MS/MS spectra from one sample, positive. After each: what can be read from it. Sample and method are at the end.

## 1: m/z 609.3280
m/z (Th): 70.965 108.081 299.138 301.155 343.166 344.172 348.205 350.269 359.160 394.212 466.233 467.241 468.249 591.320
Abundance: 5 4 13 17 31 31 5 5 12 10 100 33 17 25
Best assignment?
Likely formula C33H44N4O7 ([M+H]+, ion C33H45N4O7+). Class: Tetrapyrroles and derivatives. Observed at 217 s.

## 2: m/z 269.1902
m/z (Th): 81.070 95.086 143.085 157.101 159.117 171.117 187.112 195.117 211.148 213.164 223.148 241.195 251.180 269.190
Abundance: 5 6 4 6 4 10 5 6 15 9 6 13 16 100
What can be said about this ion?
Composition C19H25O+; not identified further. Observed at 184 s.

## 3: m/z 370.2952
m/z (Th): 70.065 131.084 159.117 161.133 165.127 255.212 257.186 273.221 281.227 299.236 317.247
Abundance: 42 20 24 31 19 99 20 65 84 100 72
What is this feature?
Composition C21H40NO4+; not identified further. Class: Steroids and steroid derivatives. Observed at 223 s.

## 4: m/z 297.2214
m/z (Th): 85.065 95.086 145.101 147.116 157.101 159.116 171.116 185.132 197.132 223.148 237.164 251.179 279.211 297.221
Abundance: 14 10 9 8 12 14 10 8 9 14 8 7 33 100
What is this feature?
Composition C21H29O+; not identified further. Observed at 209 s.

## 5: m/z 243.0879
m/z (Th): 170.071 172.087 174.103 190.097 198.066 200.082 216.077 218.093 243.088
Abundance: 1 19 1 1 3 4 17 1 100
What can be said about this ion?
Neutral formula C12H10N4O2 ([M+H]+); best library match lumichrome, SMILES Cc1cc2nc3[nH]c(=O)[nH]c(=O)c3nc2cc1C. Class: Organoheterocyclic compounds > Pteridines and derivatives. Observed at 195 s.

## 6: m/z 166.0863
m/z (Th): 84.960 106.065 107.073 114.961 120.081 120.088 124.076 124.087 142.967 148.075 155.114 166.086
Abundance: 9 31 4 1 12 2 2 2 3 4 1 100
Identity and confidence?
Composition C9H12NO2+; not identified further. Observed at 212 s.

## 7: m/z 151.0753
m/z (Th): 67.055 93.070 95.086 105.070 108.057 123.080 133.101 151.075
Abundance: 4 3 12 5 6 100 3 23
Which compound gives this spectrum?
Composition C9H11O2+; not identified further. Observed at 212 s.

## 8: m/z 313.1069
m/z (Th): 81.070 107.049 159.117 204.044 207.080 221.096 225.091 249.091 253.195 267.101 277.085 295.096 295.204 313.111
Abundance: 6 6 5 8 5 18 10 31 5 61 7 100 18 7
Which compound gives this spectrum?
Composition C18H17O5+; not identified further. Observed at 207 s.

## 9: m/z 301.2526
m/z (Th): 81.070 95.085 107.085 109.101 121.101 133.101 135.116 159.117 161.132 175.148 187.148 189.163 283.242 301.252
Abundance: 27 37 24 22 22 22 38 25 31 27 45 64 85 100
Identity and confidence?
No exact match. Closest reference: Androsterone, CC12CCC3C(CCC4CC(O)CCC43C)C1CCC2=O ([M+H-H2O]+ 273.2213), shifted by +28.0313 (+C2H4). Ion formula C21H33O+. The formula is firmer than the structure. Observed at 230 s.

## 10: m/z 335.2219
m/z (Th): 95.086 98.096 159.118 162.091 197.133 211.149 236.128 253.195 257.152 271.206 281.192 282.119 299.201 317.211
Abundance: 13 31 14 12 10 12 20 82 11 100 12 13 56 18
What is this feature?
Composition C20H31O4+; not identified further. Observed at 196 s.

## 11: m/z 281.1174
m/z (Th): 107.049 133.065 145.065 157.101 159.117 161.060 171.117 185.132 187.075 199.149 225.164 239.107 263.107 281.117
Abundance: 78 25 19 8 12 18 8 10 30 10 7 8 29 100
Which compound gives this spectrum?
Composition C18H17O3+; not identified further. Observed at 198 s.

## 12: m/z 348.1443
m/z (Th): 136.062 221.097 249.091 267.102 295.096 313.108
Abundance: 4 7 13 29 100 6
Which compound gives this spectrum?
Likely formula C18H18O6 ([M+NH4]+, ion C18H22NO6+). Observed at 207 s.
Ranked candidates for C18H18O6 [M+NH4]+: 0.09 O=C(O)CCc1ccc(O)c(-c2cc(CCC(=O)O)ccc2O)c1; 0.04 2,2-bis(3-hydroxyphenyl)hexanedioic acid, O=C(O)CCCC(C(=O)O)(c1cccc(O)c1)c1cccc(O)c1; 0.03 O=C(O)CCc1cccc(O)c1-c1c(O)cccc1CCC(=O)O (in silico); 0.84 other

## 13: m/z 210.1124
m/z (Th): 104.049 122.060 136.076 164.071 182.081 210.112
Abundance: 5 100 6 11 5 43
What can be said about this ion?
Composition C11H16NO3+; not identified further. Observed at 220 s.

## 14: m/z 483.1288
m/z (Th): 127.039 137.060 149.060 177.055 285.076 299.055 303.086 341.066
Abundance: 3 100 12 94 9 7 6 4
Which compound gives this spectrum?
Likely formula C25H22O10 ([M+H]+, ion C25H23O10+). Observed at 200 s.

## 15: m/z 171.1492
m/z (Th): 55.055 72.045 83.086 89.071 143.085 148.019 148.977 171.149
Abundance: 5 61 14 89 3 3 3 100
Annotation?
Likely formula C9H18N2O ([M+H]+, ion C9H19N2O+). Observed at 200 s.
Ranked candidates for C9H18N2O [M+H]+: 0.24 3-Cyclohexyl-1,1-dimethylurea, CN(C)C(=O)NC1CCCCC1; 0.76 other

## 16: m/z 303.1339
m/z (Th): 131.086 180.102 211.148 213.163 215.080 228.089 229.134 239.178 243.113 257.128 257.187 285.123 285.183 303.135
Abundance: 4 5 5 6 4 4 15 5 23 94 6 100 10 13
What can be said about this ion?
Likely formula C16H18N2O4 ([M+H]+, ion C16H19N2O4+). Observed at 218 s.

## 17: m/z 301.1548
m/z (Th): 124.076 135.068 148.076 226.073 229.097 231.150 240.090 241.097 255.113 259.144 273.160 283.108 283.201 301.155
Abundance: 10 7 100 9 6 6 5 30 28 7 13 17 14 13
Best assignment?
Composition C17H21N2O3+; not identified further. Observed at 213 s.

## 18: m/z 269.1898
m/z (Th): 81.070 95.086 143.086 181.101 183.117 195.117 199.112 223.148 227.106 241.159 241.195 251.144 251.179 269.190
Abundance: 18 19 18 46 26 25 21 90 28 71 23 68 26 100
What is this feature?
Composition C19H25O+; not identified further. Observed at 228 s.

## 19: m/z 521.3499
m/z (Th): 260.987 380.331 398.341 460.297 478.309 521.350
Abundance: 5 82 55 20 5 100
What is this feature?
Unknown. Observed at 216 s.

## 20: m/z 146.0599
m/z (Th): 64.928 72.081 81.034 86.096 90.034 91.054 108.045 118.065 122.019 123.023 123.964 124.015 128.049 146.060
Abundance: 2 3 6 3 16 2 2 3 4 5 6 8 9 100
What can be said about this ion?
Composition C9H8NO+; not identified further. Observed at 215 s.

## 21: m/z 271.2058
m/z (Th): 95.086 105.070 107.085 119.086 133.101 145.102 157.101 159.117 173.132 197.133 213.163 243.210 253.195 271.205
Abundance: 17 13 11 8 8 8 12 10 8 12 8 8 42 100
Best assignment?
Composition C19H27O+; not identified further. Class: Steroids and steroid derivatives. Observed at 191 s.

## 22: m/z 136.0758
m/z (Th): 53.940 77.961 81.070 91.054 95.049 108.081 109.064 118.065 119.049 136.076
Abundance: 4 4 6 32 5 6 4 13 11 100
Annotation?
Composition C8H10NO+; not identified further. Observed at 193 s.

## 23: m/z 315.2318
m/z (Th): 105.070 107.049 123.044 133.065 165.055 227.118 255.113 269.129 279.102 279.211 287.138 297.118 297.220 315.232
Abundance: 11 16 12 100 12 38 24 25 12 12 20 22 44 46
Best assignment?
Composition C21H31O2+; not identified further. Class: Steroids and steroid derivatives. Observed at 220 s.
Ranked candidates: 0.27 Alfaxalone, CC(=O)C1CCC2C3CCC4CC(O)CCC4(C)C3C(=O)CC12C as [M+H-H2O]+; 0.12 16-Dehydropregnenolone, CC(=O)C1=CCC2C3CC=C4CC(O)CCC4(C)C3CCC12C as [M+H]+; 0.12 17alpha-hydroxypregnenolone, CC(=O)C1(O)CCC2C3CC=C4CC(O)CCC4(C)C3CCC21C as [M+H-H2O]+; 0.11 21-Hydroxypregnenolone, CC12CCC(O)CC1=CCC1C2CCC2(C)C(C(=O)CO)CCC12 as [M+H-H2O]+; 0.05 CC(=O)C1=CCC2C3CC(O)C4CC(O)CCC4(C)C3CCC12C as [M+H-H2O]+; 0.33 other

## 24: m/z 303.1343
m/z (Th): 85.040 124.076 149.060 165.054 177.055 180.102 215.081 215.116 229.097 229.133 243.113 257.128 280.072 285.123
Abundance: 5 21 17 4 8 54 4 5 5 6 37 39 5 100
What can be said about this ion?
Ion formula probably C16H19N2O4+. Observed at 194 s.

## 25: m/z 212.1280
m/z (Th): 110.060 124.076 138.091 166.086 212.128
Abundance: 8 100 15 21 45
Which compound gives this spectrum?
Composition C11H18NO3+; not identified further. Observed at 210 s.

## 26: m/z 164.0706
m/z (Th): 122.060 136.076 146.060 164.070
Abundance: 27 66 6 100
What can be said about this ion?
Composition C9H10NO2+; not identified further. Observed at 219 s.

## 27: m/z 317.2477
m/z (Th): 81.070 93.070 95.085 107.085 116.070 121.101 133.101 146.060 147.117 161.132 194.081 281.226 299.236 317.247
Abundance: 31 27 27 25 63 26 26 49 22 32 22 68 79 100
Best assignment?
Composition C21H33O2+; not identified further. Observed at 215 s.
Ranked candidates for C21H32O2 [M+H]+: 0.11 5beta-pregnan-3,20-dione, CC(=O)C1CCC2C3CCC4CC(=O)CCC4(C)C3CCC12C; 0.05 pregnenolone, CC(=O)C1CCC2C3CC=C4CC(O)CCC4(C)C3CCC12C; 0.84 other

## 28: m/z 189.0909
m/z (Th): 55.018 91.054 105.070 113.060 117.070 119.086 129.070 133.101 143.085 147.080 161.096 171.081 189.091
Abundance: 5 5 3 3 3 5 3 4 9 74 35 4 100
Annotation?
Composition C12H13O2+; not identified further. Observed at 201 s.

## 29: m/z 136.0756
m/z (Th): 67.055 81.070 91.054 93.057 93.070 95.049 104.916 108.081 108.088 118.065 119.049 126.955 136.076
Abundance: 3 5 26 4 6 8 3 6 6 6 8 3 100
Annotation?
Composition C8H10NO+; not identified further. Observed at 221 s.

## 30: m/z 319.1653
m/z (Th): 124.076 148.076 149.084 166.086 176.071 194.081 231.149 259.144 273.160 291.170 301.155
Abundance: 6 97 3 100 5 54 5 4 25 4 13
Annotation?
Likely formula C17H22N2O4 ([M+H]+, ion C17H23N2O4+). Observed at 211 s.

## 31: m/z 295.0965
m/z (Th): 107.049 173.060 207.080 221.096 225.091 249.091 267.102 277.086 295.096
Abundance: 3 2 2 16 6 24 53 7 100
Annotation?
Composition C18H15O4+; not identified further. Observed at 207 s.

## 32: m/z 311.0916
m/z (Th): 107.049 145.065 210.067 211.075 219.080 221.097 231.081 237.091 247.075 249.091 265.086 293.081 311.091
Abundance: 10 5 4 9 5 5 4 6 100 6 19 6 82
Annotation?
Likely formula C18H14O5 ([M+H]+, ion C18H15O5+). Observed at 193 s.

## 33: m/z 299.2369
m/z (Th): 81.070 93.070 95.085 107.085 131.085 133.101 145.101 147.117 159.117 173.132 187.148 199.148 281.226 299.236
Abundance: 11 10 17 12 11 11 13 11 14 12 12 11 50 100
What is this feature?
Composition C21H31O+; not identified further. Class: Steroids and steroid derivatives. Observed at 209 s.
Ranked candidates for C21H32O2 [M+H-H2O]+: 0.29 5beta-pregnan-3,20-dione, CC(=O)C1CCC2C3CCC4CC(=O)CCC4(C)C3CCC12C; 0.04 C=C1CCC2C3CCC4CC(C)(O)CCC4(C=O)C3CCC12C; 0.67 other

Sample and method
Source given for the study: environmental samples
Mass spectrometer: Q Exactive
Method: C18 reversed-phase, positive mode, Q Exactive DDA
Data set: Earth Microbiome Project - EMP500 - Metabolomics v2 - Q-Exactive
